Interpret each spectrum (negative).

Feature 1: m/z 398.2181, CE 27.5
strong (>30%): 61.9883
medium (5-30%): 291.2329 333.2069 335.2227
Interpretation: Best ion formula, uncertain: C20H32NO7-. Estimated probability 0.75.
Peaks:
  291.2329 C19H31O2- (CHNO5 lost)

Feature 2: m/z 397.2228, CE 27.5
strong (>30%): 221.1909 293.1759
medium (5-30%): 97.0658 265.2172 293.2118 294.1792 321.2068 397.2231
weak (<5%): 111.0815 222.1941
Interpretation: Ion C21H33O7-, likely [M-H]- of C21H34O7; structure open. Estimated probability 0.95.
Peaks:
  97.0658 C6H9O-
  111.0815 C7H11O-
  221.1909 C15H25O- (C6H8O6 lost)
  265.2172 C17H29O2- (C4H4O5 lost)
  293.1759 C17H25O4- (C4H8O3 lost)
  293.2118 C18H29O3- (C3H4O4 lost)
  321.2068 C19H29O4- (C2H4O3 lost)
  397.2231 C21H33O7- (precursor)

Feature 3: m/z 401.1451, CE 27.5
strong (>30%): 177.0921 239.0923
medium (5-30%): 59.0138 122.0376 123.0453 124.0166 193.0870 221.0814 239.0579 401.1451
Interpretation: Ion C18H25O10-, likely [M-H]- of C18H26O10; structure open. Estimated probability 0.97.
Peaks:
  59.0138 C2H3O2-
  123.0453 C7H7O2-
  177.0921 C11H13O2-
  193.0870 C11H13O3-
  221.0814 C12H13O4- (C6H12O6 lost)
  239.0923 C12H15O5- (C6H10O5 lost)
  401.1451 C18H25O10- (precursor)

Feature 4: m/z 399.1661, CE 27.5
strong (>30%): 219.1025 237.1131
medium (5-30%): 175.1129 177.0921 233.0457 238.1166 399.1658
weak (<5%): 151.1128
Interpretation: Ion C19H27O9-, likely [M-H]- of C19H28O9; structure open. Estimated probability 0.97.
Peaks:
  151.1128 C10H15O-
  175.1129 C12H15O-
  177.0921 C11H13O2-
  219.1025 C13H15O3- (C6H12O6 lost)
  237.1131 C13H17O4- (C6H10O5 lost)
  399.1658 C19H27O9- (precursor)
Structure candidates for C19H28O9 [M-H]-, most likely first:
  O=C(O)CCCCCCc1cc(O)cc(OC2OC(CO)C(O)C(O)C2O)c1 (in silico) 0.20
  not listed 0.80

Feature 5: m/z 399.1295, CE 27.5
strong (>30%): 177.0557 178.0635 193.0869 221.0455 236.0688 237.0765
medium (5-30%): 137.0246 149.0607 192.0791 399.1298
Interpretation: Ion C18H23O10-, likely [M-H]- of C18H24O10; structure open. Likely class: Organooxygen compounds. Estimated probability 0.98.
Peaks:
  137.0246 C7H5O3-
  149.0607 C9H9O2-
  177.0557 C10H9O3-
  178.0635 C10H10O3-•
  192.0791 C11H12O3-•
  193.0869 C11H13O3-
  221.0455 C11H9O5- (C7H14O5 lost)
  236.0688 C12H12O5-•
  237.0765 C12H13O5- (C6H10O5 lost)
  399.1298 C18H23O10- (precursor)

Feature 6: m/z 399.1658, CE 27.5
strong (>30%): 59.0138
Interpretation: Composition C19H27O9-; not identified further. Estimated probability 0.99.
Peaks:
  59.0138 C2H3O2-

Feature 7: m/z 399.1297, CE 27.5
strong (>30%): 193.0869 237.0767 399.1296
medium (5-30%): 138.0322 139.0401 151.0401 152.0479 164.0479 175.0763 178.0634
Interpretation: Ion C18H23O10-, likely [M-H]- of C18H24O10; structure open. Estimated probability 0.97.
Peaks:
  139.0401 C7H7O3-
  151.0401 C8H7O3-
  152.0479 C8H8O3-•
  164.0479 C9H8O3-•
  175.0763 C11H11O2-
  193.0869 C11H13O3-
  237.0767 C12H13O5- (C6H10O5 lost)
  399.1296 C18H23O10- (precursor)

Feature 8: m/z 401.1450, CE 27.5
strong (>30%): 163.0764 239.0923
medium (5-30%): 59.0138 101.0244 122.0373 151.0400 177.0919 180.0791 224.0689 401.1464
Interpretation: Ion C18H25O10-, likely [M-H]- of C18H26O10; structure open. Estimated probability 0.99.
Peaks:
  59.0138 C2H3O2-
  101.0244 C4H5O3-
  122.0373 C7H6O2-•
  151.0400 C8H7O3-
  163.0764 C10H11O2-
  177.0919 C11H13O2-
  180.0791 C10H12O3-•
  239.0923 C12H15O5- (C6H10O5 lost)
  401.1464 C18H25O10- (precursor)

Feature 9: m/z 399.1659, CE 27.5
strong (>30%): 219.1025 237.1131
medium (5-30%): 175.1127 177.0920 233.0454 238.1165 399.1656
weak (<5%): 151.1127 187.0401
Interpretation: Ion C19H27O9-, likely [M-H]- of C19H28O9; structure open. Estimated probability 0.97.
Peaks:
  151.1127 C10H15O-
  175.1127 C12H15O-
  177.0920 C11H13O2-
  219.1025 C13H15O3- (C6H12O6 lost)
  237.1131 C13H17O4- (C6H10O5 lost)
  399.1656 C19H27O9- (precursor)
Structure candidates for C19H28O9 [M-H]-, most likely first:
  O=C(O)CCCCCCc1cc(O)cc(OC2OC(CO)C(O)C(O)C2O)c1 (in silico) 0.20
  not listed 0.80

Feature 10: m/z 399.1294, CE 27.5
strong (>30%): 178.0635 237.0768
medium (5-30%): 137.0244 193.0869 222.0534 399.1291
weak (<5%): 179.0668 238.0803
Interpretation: Ion C18H23O10-, likely [M-H]- of C18H24O10; structure open. Estimated probability 0.99.
Peaks:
  137.0244 C7H5O3-
  178.0635 C10H10O3-•
  193.0869 C11H13O3-
  237.0768 C12H13O5- (C6H10O5 lost)
  399.1291 C18H23O10- (precursor)

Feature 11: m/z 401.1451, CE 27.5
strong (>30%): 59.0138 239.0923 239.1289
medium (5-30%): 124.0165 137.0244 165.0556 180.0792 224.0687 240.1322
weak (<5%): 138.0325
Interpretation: Ion C18H25O10-, likely [M-H]- of C18H26O10; structure open. Estimated probability 0.99.
Peaks:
  59.0138 C2H3O2-
  124.0165 C6H4O3-•
  137.0244 C7H5O3-
  165.0556 C9H9O3-
  180.0792 C10H12O3-•
  224.0687 C11H12O5-•
  239.0923 C12H15O5- (C6H10O5 lost)
  239.1289 C13H19O4- (C5H6O6 lost)

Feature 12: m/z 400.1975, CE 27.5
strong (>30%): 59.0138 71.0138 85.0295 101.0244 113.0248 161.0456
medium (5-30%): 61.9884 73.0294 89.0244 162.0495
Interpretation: Composition C19H30NO8-; not identified further. Estimated probability 0.98.
Peaks:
  59.0138 C2H3O2-
  71.0138 C3H3O2-
  73.0294 C3H5O2-
  85.0295 C4H5O2-
  89.0244 C3H5O3-
  101.0244 C4H5O3-
  113.0248 C5H5O3-
  161.0456 C6H9O5-

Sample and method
Species named by the depositors: Ardisia japonica
Mass spectrometer: Q Exactive
Title: Reference metabolome of Ardisia japonica, several tissues, redundant spectra removed
